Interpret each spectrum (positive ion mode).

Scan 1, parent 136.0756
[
87.0999|0.032,
91.0542|1.000 = C7H7+ (CH3NO lost),
92.0575|0.046,
107.0491|0.033,
118.0650|0.049 = C8H8N+ (H2O lost),
119.0491|0.577 = C8H7O+ (NH3 lost),
120.0524|0.030,
131.0188|0.050,
136.0755|0.591 = C8H10NO+ (precursor)
]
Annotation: Ion formula C8H10NO+; adduct and structure open. Possibly formed in the source. Eluted at 23 s.

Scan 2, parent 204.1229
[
60.0812|0.165 = C3H10N+,
73.0286|0.104 = C3H5O2+,
85.0285|1.000 = C4H5O2+,
87.0917|0.228,
88.0757|0.257 = C4H10NO+,
98.0600|0.082 = C5H8NO+,
117.0546|0.345 = C5H9O3+ (C4H9NO lost),
126.0550|0.076 = C6H8NO2+ (C3H10O2 lost),
126.0913|0.131 = C7H12NO+ (C2H6O3 lost),
138.0549|0.144 = C7H8NO2+ (C2H10O2 lost),
143.1179|0.107,
144.1019|0.111 = C7H14NO2+ (C2H4O2 lost),
145.0495|0.142 = C6H9O4+ (C3H9N lost),
204.1228|0.467 = C9H18NO4+ (precursor)
]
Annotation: Ion formula C9H18NO4+; adduct and structure open. Eluted at 22 s.

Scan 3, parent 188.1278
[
70.0654|0.061 = C4H8N+,
72.0810|0.078 = C4H10N+,
82.0652|0.059 = C5H8N+,
84.0808|0.063 = C5H10N+,
88.0757|0.078 = C4H10NO+,
100.0756|0.056 = C5H10NO+ (C4H8O2 lost),
101.0597|0.101 = C5H9O2+ (C4H9NO lost),
116.0705|0.098 = C5H10NO2+ (C4H8O lost),
124.1120|0.093 = C8H14N+ (CH2O2 + H2O lost),
126.0913|0.104 = C7H12NO+ (C2H6O2 lost),
142.1227|1.000 = C8H16NO+ (CH2O2 lost),
146.0811|0.123 = C6H12NO3+ (C3H6 lost),
170.1175|0.119 = C9H16NO2+ (H2O lost),
188.1280|0.224 = C9H18NO3+ (precursor)
]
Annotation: Likely formula C9H17NO3 ([M+H]+, ion C9H18NO3+). Class: Carboxylic acids and derivatives. Eluted at 21 s.

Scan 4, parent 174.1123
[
70.0654|0.649 = C4H8N+,
86.0601|0.199 = C4H8NO+ (C4H8O2 lost),
86.0964|1.000 = C5H12N+ (C3H4O3 lost),
87.0440|0.592 = C4H7O2+ (C4H9NO lost),
88.0756|0.356 = C4H10NO+ (C4H6O2 lost),
110.0963|0.219 = C7H12N+ (CH2O2 + H2O lost),
112.0756|0.520 = C6H10NO+ (C2H6O2 lost),
114.0913|0.119 = C6H12NO+ (C2H4O2 lost),
116.0705|0.231 = C5H10NO2+ (C3H6O lost),
128.1069|0.428 = C7H14NO+ (CH2O2 lost),
138.0912|0.356 = C8H12NO+ (2 H2O lost),
156.1019|0.562 = C8H14NO2+ (H2O lost),
156.1381|0.187,
174.1123|0.459 = C8H16NO3+ (precursor)
]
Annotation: Likely formula C8H15NO3 ([M+H]+, ion C8H16NO3+). Eluted at 19 s.

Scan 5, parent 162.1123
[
60.0812|0.194 = C3H10N+,
85.0285|0.059 = C4H5O2+ (C3H11NO lost),
102.0550|0.009,
102.0913|0.070 = C5H12NO+ (C2H4O2 lost),
103.0389|0.281 = C4H7O3+ (C3H9N lost),
162.1125|1.000 = C7H16NO3+ (precursor)
]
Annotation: Ion formula C7H16NO3+; adduct and structure open. Eluted at 17 s.

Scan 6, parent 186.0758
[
55.9349|0.146,
84.0444|0.370 = C4H6NO+,
84.9598|0.475,
98.0600|0.111 = C5H8NO+ (C3H4O3 lost),
102.9702|0.100,
123.9454|0.111,
124.0392|0.122 = C6H6NO2+ (C2H6O2 lost),
126.0549|1.000 = C6H8NO2+ (C2H4O2 lost),
128.9507|0.097,
140.1432|0.129,
144.0654|0.226 = C6H10NO3+ (C2H2O lost),
163.9402|0.181,
181.9507|0.116,
186.0759|0.155 = C8H12NO4+ (precursor)
]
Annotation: Ion formula C8H12NO4+; adduct and structure open. Eluted at 8 s.
Candidates for C8H13NO5 [M+H-H2O]+, with the chance of each: CC(=O)NC1C2OCC(O2)C(O)C1O 17%; something else 83%

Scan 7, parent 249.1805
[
84.0808|1.000 = C5H10N+,
86.0965|0.634 = C5H12N+,
95.0491|0.286 = C6H7O+,
103.1229|0.158 = C5H15N2+,
112.0756|0.093 = C6H10NO+,
118.0862|0.141 = C5H12NO2+,
131.1290|0.131,
178.1225|0.219 = C11H16NO+ (H9NO3 lost),
195.1491|0.173 = C11H19N2O+ (3 H2O lost),
196.1331|0.153 = C11H18NO2+ (2 H2O + NH3 lost),
213.1597|0.184 = C11H21N2O2+ (2 H2O lost),
214.1436|0.101 = C11H20NO3+ (H2O + NH3 lost),
232.1179|0.213,
249.1806|0.247 = C11H25N2O4+ (precursor)
]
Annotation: Likely formula C11H24N2O4 ([M+H]+, ion C11H25N2O4+). Eluted at 19 s.

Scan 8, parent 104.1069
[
58.0655|0.013 = C3H8N+ dimethyliminium,
60.0811|0.155 = C3H10N+ protonated trimethylamine,
69.0337|0.026,
86.0600|0.029,
86.0964|0.037 = C5H12N+ (H2O lost),
87.0440|0.120,
104.1068|1.000 = C5H14NO+ (precursor)
]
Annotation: [M]+ of C5H14NO: Choline, C[N+](C)(C)CCO. Class: Organonitrogen compounds. Eluted at 17 s.
Candidates for C5H14NO [M]+, with the chance of each: Choline, C[N+](C)(C)CCO 94%; something else 6%

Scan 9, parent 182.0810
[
91.0542|0.075 = C7H7+ (C2H5NO3 lost),
95.0490|0.032 = C6H7O+ (C3H5NO2 lost),
119.0491|0.247 = C8H7O+ (CH5NO2 lost),
123.0439|0.391 = C7H7O2+ (C2H5NO lost),
136.0756|1.000 = C8H10NO+ (CH2O2 lost),
137.0791|0.047,
147.0439|0.201 = C9H7O2+ (H2O + NH3 lost),
154.0348|0.037,
165.0546|0.385 = C9H9O3+ (NH3 lost),
182.0807|0.037 = C9H12NO3+ (precursor)
]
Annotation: Level 2: Tyrosine | C9H11NO3 | [M+H]+ | NC(Cc1ccc(O)cc1)C(=O)O. Belongs to Organic acids and derivatives > Carboxylic acids and derivatives. Eluted at 19 s.

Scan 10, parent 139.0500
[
93.0447|0.106 = C5H5N2+ (CH2O2 lost),
95.0603|0.170 = C5H7N2+ (CO2 lost),
121.0396|0.812 = C6H5N2O+ (H2O lost),
121.0642|0.049,
122.0431|0.034,
139.0501|1.000 = C6H7N2O2+ (precursor)
]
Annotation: Putatively Urocanic acid (C6H6N2O2, [M+H]+): O=C(O)C=Cc1c[nH]cn1. Compound class: Organoheterocyclic compounds / Azoles. Eluted at 21 s.

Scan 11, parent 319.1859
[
86.0965|0.984 = C5H12N+,
112.0756|0.118 = C6H10NO+,
132.1018|1.000 = C6H14NO2+,
140.1069|0.229 = C8H14NO+,
146.0811|0.111 = C6H12NO3+,
154.0863|0.050 = C8H12NO2+,
157.1335|0.051 = C8H17N2O+,
172.0967|0.066 = C8H14NO3+,
188.0916|0.113 = C8H14NO4+,
190.1072|0.044 = C8H16NO4+,
214.1074|0.039,
283.1647|0.318 = C14H23N2O4+ (2 H2O lost),
301.1750|0.144 = C14H25N2O5+ (H2O lost),
319.1862|0.189 = C14H27N2O6+ (precursor)
]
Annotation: Likely formula C14H26N2O6 ([M+H]+, ion C14H27N2O6+). Eluted at 23 s.

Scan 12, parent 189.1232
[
72.0810|0.199 = C4H10N+,
84.0444|0.085 = C4H6NO+,
84.0808|0.694 = C5H10N+,
117.0396|0.109,
124.1120|0.073,
126.0913|1.000 = C7H12NO+ (CH5NO2 lost),
129.1021|0.164 = C6H13N2O+ (C2H4O2 lost),
130.0498|0.220 = C5H8NO3+ (C3H9N lost),
130.0862|0.157 = C6H12NO2+ (C2H5NO lost),
135.0501|0.100,
142.1226|0.791,
143.1261|0.139,
170.1175|0.072,
189.1223|0.129 = C8H17N2O3+ (precursor)
]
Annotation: Likely formula C8H16N2O3 ([M+H]+, ion C8H17N2O3+). Eluted at 21 s.

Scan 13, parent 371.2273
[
87.0443|0.054 = C4H7O2+,
89.0597|1.000 = C4H9O2+ (*CCOCCO),
133.0859|0.560,
177.1119|0.135 = C8H17O4+ (*CCOCCOCCOCCO)
]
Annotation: [M+H]+ of C16H34O9: Octaethylene glycol, OCCOCCOCCOCCOCCOCCOCCOCCO. Class: Organooxygen compounds. Eluted at 14 s.
Candidates for C16H34O9 [M+H]+, with the chance of each: Octaethylene glycol, OCCOCCOCCOCCOCCOCCOCCOCCO 92%; something else 8%

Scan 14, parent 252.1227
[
72.0810|0.296 = C4H10N+,
86.0965|0.081 = C5H12N+,
88.0757|0.139 = C4H10NO+,
103.0389|0.073 = C4H7O3+,
119.0491|0.079 = C8H7O+,
123.0440|0.175 = C7H7O2+,
135.0678|0.467 = C8H9NO+•,
136.0618|0.152,
147.0439|0.098 = C9H7O2+,
165.0546|0.190 = C9H9O3+ (C4H9NO lost),
198.1123|0.100 = C10H16NO3+ (C3H2O lost),
206.1176|1.000 = C12H16NO2+ (CH2O2 lost),
207.1211|0.076,
252.1230|0.227 = C13H18NO4+ (precursor)
]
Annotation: Likely formula C13H17NO4 ([M+H]+, ion C13H18NO4+). Class: Carboxylic acids and derivatives. Eluted at 25 s.
Candidates for C13H17NO4 [M+H]+, with the chance of each: CC(=O)C(C)NC(Cc1ccc(O)cc1)C(=O)O (in silico) 17%; CC(C)(C=O)NC(Cc1ccc(O)cc1)C(=O)O (in silico) 3%; something else 80%

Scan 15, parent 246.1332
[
72.0810|0.381 = C4H10N+,
84.0445|0.131 = C4H6NO+,
84.0809|0.225 = C5H10N+,
86.0965|0.259 = C5H12N+,
114.0662|0.251,
126.0913|0.170 = C7H12NO+,
129.1022|0.118,
145.0733|0.215,
182.1171|0.193 = C10H16NO2+ (CH2O2 + H2O lost),
183.1124|0.120,
200.1280|1.000 = C10H18NO3+ (CH2O2 lost),
218.1388|0.165 = C10H20NO4+ (CO lost),
228.1219|0.599 = C11H18NO4+ (H2O lost),
246.1329|0.533 = C11H20NO5+ (precursor)
]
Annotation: Ion formula C11H20NO5+; adduct and structure open. Class: Carboxylic acids and derivatives. Eluted at 22 s.

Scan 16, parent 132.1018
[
56.9652|0.035,
69.0701|0.055 = C5H9+ (CH5NO2 lost),
72.9373|0.155,
84.9597|0.068,
86.0965|1.000 = C5H12N+ (CH2O2 lost),
87.0997|0.036,
90.9476|0.067,
99.0032|0.042,
110.0122|0.033,
113.9636|0.110,
122.0191|0.083,
132.1018|0.034 = C6H14NO2+ (precursor)
]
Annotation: Likely formula C6H13NO2 ([M+H]+, ion C6H14NO2+). Class: Carboxylic acids and derivatives. Eluted at 9 s.
Candidates for C6H13NO2 [M+H]+, with the chance of each: Leucine, CC(C)CC(N)C(=O)O 25%; Isoleucine, CCC(C)C(N)C(=O)O 12%; Norleucine, CCCCC(N)C(=O)O 5%; something else 58%

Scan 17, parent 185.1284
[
70.0654|0.019 = C4H8N+,
84.0444|0.017 = C4H6NO+,
97.0284|0.020 = C5H5O2+ (C4H12N2 lost),
109.0760|0.141 = C6H9N2+ (C3H8O2 lost),
110.0839|0.087,
123.0916|0.048 = C7H11N2+ (C2H6O2 lost),
126.0550|0.046 = C6H8NO2+ (C3H9N lost),
138.0550|0.023,
145.0346|0.039,
149.1074|0.031 = C9H13N2+ (2 H2O lost),
163.0452|0.034,
167.1180|0.347 = C9H15N2O+ (H2O lost),
168.1213|0.017,
185.1284|1.000 = C9H17N2O2+ (precursor)
]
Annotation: Ion formula C9H17N2O2+; adduct and structure open. Eluted at 24 s.

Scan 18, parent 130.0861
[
72.0446|0.066 = C3H6NO+ (C3H6O lost),
72.0810|0.239 = C4H10N+ (C2H2O2 lost),
83.0605|0.083,
84.0445|0.376 = C4H6NO+ (C2H6O lost),
84.0808|1.000 = C5H10N+ (CH2O2 lost),
85.0842|0.032,
97.0076|0.143,
114.0913|0.527,
120.0238|0.041,
130.0862|0.427 = C6H12NO2+ (precursor)
]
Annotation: Ion formula C6H12NO2+; adduct and structure open. Class: Carboxylic acids and derivatives. Eluted at 15 s.

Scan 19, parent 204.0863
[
56.9653|0.130,
60.0448|0.212 = C2H6NO+,
84.0445|0.667 = C4H6NO+,
84.9598|0.312,
97.0286|0.078 = C5H5O2+,
126.0550|1.000 = C6H8NO2+ (C2H6O3 lost),
138.0550|0.131 = C7H8NO2+ (CH6O3 lost),
144.0656|0.132 = C6H10NO3+ (C2H4O2 lost),
163.9407|0.125,
183.0786|0.098,
185.1366|0.103,
186.0772|0.147,
191.9418|0.192,
200.9472|0.113
]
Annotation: Ion formula C8H14NO5+; adduct and structure open. Eluted at 9 s.

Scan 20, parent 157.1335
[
70.0654|0.257 = C4H8N+ (C4H9NO lost),
72.0810|0.197 = C4H10N+ (C4H7NO lost),
86.0601|0.286 = C4H8NO+ (C4H9N lost),
86.0839|0.630,
88.0757|0.124 = C4H10NO+ (C4H7N lost),
96.0807|0.394 = C6H10N+ (C2H7NO lost),
98.0964|0.235 = C6H12N+ (C2H5NO lost),
112.0756|0.165 = C6H10NO+ (C2H7N lost),
114.0913|0.117 = C6H12NO+ (C2H5N lost),
122.0964|0.193 = C8H12N+ (H2O + NH3 lost),
124.0995|0.227,
139.1230|0.732 = C8H15N2+ (H2O lost),
140.1069|1.000 = C8H14NO+ (NH3 lost),
157.1336|0.411 = C8H17N2O+ (precursor)
]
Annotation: Ion formula C8H17N2O+; adduct and structure open. Eluted at 23 s.

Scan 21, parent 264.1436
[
72.0811|0.099 = C4H10N+,
84.0809|0.106 = C5H10N+,
86.0965|0.094 = C5H12N+,
126.0913|0.058 = C7H12NO+,
132.0767|0.056,
145.0734|0.088,
182.1176|0.091 = C10H16NO2+ (CH6O4 lost),
200.1281|0.602 = C10H18NO3+ (CH2O2 + H2O lost),
210.1124|0.095 = C11H16NO3+ (3 H2O lost),
218.1389|0.162 = C10H20NO4+ (CH2O2 lost),
228.1231|0.487 = C11H18NO4+ (2 H2O lost),
246.1335|1.000 = C11H20NO5+ (H2O lost),
247.1369|0.064,
264.1441|0.060 = C11H22NO6+ (precursor)
]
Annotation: Likely formula C11H21NO6 ([M+H]+, ion C11H22NO6+). Class: Carboxylic acids and derivatives. Eluted at 22 s.
Candidates for C11H21NO6 [M+H]+, with the chance of each: CC(C)CC(NCC(=O)C(O)C(O)CO)C(=O)O 19%; CC(C)CC(NCC1(O)OCC(O)C1O)C(=O)O (in silico) 11%; CCC(C)C(NCC(=O)C(O)C(O)CO)C(=O)O 4%; something else 66%

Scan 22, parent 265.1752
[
84.0808|1.000 = C5H10N+,
86.0965|0.852 = C5H12N+,
103.1229|0.196 = C5H15N2+,
132.0766|0.601,
164.1069|0.184 = C10H14NO+,
181.1334|0.351 = C10H17N2O+ (CH8O4 lost),
200.1280|0.211 = C10H18NO3+ (CH7NO2 lost),
212.1280|0.548 = C11H18NO3+ (2 H2O + NH3 lost),
228.1230|0.181,
229.1544|0.334 = C11H21N2O3+ (2 H2O lost),
246.1333|0.324,
247.1652|0.238 = C11H23N2O4+ (H2O lost),
248.1127|0.223,
265.1754|0.616 = C11H25N2O5+ (precursor)
]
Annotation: Likely formula C11H24N2O5 ([M+H]+, ion C11H25N2O5+). Class: Organooxygen compounds. Eluted at 20 s.
Candidates for C11H24N2O5 [M+H]+, with the chance of each: NCCCCCNCC(=O)C(O)C(O)C(O)CO (in silico) 13%; NCCCCCNC(C=O)C(O)C(O)C(O)CO (in silico) 3%; something else 84%

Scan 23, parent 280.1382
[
72.0810|0.208 = C4H10N+,
84.0808|0.079 = C5H10N+,
118.0861|0.164 = C5H12NO2+,
126.0548|0.113 = C6H8NO2+,
130.0862|0.159 = C6H12NO2+,
136.0617|0.116,
138.0549|0.252 = C7H8NO2+,
150.0912|0.132 = C9H12NO+,
196.0967|0.391 = C10H14NO3+ (CH8O4 lost),
216.1231|0.504 = C10H18NO4+ (CH2O2 + H2O lost),
234.1335|0.124 = C10H20NO5+ (CH2O2 lost),
244.1177|0.486 = C11H18NO5+ (2 H2O lost),
262.1281|1.000 = C11H20NO6+ (H2O lost),
280.1383|0.101 = C11H22NO7+ (precursor)
]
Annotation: Likely formula C11H21NO7 ([M+H]+, ion C11H22NO7+). Class: Carboxylic acids and derivatives. Eluted at 21 s.
Candidates for C11H21NO7 [M+H]+, with the chance of each: N-(1-Deoxy-1-fructosyl)valine, CC(C)C(NCC1(O)OC(CO)C(O)C1O)C(=O)O 15%; CC(C)C(NCC(=O)C(O)C(O)C(O)CO)C(=O)O 8%; N-(1-deoxy-fructopyranos-1-yl)-valine betaine, CC(C)C(NCC1(O)OCC(O)C(O)C1O)C(=O)O 7%; something else 70%

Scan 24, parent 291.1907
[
84.0809|0.042 = C5H10N+,
86.0965|0.096 = C5H12N+,
95.0491|0.043 = C6H7O+,
110.0600|0.046 = C6H8NO+,
128.1070|0.107 = C7H14NO+,
145.1335|0.067 = C7H17N2O+,
178.1226|0.139 = C11H16NO+,
191.0764|0.063,
237.1597|1.000 = C13H21N2O2+ (3 H2O lost),
238.1630|0.078,
255.1702|0.035,
273.1805|0.044 = C13H25N2O4+ (H2O lost),
291.1908|0.045 = C13H27N2O5+ (precursor)
]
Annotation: Likely formula C13H26N2O5 ([M+H]+, ion C13H27N2O5+). Eluted at 23 s.

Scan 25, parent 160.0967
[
70.0654|0.360 = C4H8N+ (C3H6O3 lost),
72.0810|0.648 = C4H10N+ (C3H4O3 lost),
82.0652|0.173 = C5H8N+ (C2H6O3 lost),
83.0492|0.213 = C5H7O+ (C2H7NO2 lost),
86.0965|0.338 = C5H12N+ (C2H2O3 lost),
98.0600|0.195 = C5H8NO+ (C2H6O2 lost),
99.0440|0.162 = C5H7O2+ (C2H7NO lost),
100.0756|1.000 = C5H10NO+ (C2H4O2 lost),
114.0913|0.162 = C6H12NO+ (CH2O2 lost),
116.0706|0.439 = C5H10NO2+ (C2H4O lost),
117.0545|0.139 = C5H9O3+ (C2H5N lost),
142.0863|0.302 = C7H12NO2+ (H2O lost),
142.1226|0.262,
160.0969|0.708 = C7H14NO3+ (precursor)
]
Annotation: Ion formula C7H14NO3+; adduct and structure open. Eluted at 22 s.

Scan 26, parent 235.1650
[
70.0654|0.177 = C4H8N+,
72.0810|1.000 = C4H10N+,
84.0808|0.205 = C5H10N+,
86.0965|0.156 = C5H12N+,
89.1073|0.048 = C4H13N2+,
112.0756|0.037,
146.0811|0.053 = C6H12NO3+ (C4H11NO lost),
164.1069|0.088 = C10H14NO+ (H9NO3 lost),
182.1175|0.304 = C10H16NO2+ (2 H2O + NH3 lost),
199.1439|0.282 = C10H19N2O2+ (2 H2O lost),
200.1280|0.372 = C10H18NO3+ (H2O + NH3 lost),
217.1547|0.136 = C10H21N2O3+ (H2O lost),
218.1387|0.092 = C10H20NO4+ (NH3 lost),
235.1651|0.365 = C10H23N2O4+ (precursor)
]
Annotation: Likely formula C10H22N2O4 ([M+H]+, ion C10H23N2O4+). Class: Organooxygen compounds. Eluted at 18 s.
Candidates for C10H22N2O4 [M+H]+, with the chance of each: CC(O)C(O)C(O)C(=O)CNCCCCN (in silico) 6%; CC1OC(O)C(NCCCCN)C(O)C1O (in silico) 6%; CC1OC(NCCCCN)C(O)C(O)C1O (in silico) 3%; something else 85%

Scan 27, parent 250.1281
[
72.0810|0.120 = C4H10N+,
84.0808|0.508 = C5H10N+,
86.0964|0.313 = C5H12N+,
87.0441|0.099 = C4H7O2+,
95.0491|0.161 = C6H7O+,
103.1229|0.087,
111.0440|0.094 = C6H7O2+,
178.1224|0.100,
186.1123|0.101 = C9H16NO3+ (CH2O2 + H2O lost),
196.0967|0.178 = C10H14NO3+ (3 H2O lost),
213.1595|0.083,
214.1073|0.330 = C10H16NO4+ (2 H2O lost),
232.1178|1.000 = C10H18NO5+ (H2O lost),
250.1283|0.143 = C10H20NO6+ (precursor)
]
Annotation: Likely formula C10H19NO6 ([M+H]+, ion C10H20NO6+). Eluted at 22 s.

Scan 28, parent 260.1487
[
72.0810|0.184 = C4H10N+,
84.0444|0.089 = C4H6NO+,
86.0965|0.532 = C5H12N+,
87.0315|0.119,
88.0393|0.115 = C3H6NO2+,
98.0964|0.090 = C6H12N+,
140.1069|0.165 = C8H14NO+,
143.1179|0.242,
145.0733|0.362,
196.1317|0.128,
214.1437|1.000 = C11H20NO3+ (CH2O2 lost),
232.1541|0.146 = C11H22NO4+ (CO lost),
242.1376|0.625 = C12H20NO4+ (H2O lost),
260.1485|0.431 = C12H22NO5+ (precursor)
]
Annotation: Ion formula C12H22NO5+; adduct and structure open. Class: Carboxylic acids and derivatives. Eluted at 25 s.

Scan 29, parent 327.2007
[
87.0442|0.038,
89.0597|1.000 = C4H9O2+ (*CCOCCO),
133.0859|0.522,
177.1122|0.093 = C8H17O4+ (*CCOCCOCCOCCO),
263.9043|0.117,
283.1754|0.066 = C12H27O7+ (C2H4O lost),
286.9306|0.047,
298.9355|0.053,
304.9002|0.047,
327.2010|0.053 = C14H31O8+ (precursor)
]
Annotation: [M+H]+ of C14H30O8: heptaethylene glycol, OCCOCCOCCOCCOCCOCCOCCO. Class: Organooxygen compounds. Eluted at 10 s.
Candidates for C14H30O8 [M+H]+, with the chance of each: heptaethylene glycol, OCCOCCOCCOCCOCCOCCOCCO 97%; something else 3%

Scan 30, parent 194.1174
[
58.0656|0.130 = C3H8N+,
84.9598|0.028,
89.0597|0.145,
98.0600|0.080 = C5H8NO+ (C6H8O lost),
98.0965|0.026 = C6H12N+ (C5H4O2 lost),
133.0859|0.026,
135.0440|0.479 = C8H7O2+ (C3H9N lost),
152.0707|0.036 = C8H10NO2+ (C3H6 lost),
168.9744|0.033,
171.0380|0.032,
182.9359|0.033,
184.9691|0.035,
191.9413|0.138,
194.1175|1.000 = C11H16NO2+ (precursor)
]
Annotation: Ion formula C11H16NO2+; adduct and structure open. Eluted at 7 s.
Candidates for C11H16NO2 [M]+, with the chance of each: (4-carboxyphenyl)methyl-trimethylazanium, C[N+](C)(C)Cc1ccc(C(=O)O)cc1 27%; something else 73%

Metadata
Source: Homo sapiens
MS platform: Q Exactive
Study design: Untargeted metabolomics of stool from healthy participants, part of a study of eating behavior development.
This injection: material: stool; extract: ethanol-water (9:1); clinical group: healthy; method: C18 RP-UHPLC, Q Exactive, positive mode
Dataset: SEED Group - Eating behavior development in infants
Keywords: Metabolomics
Repository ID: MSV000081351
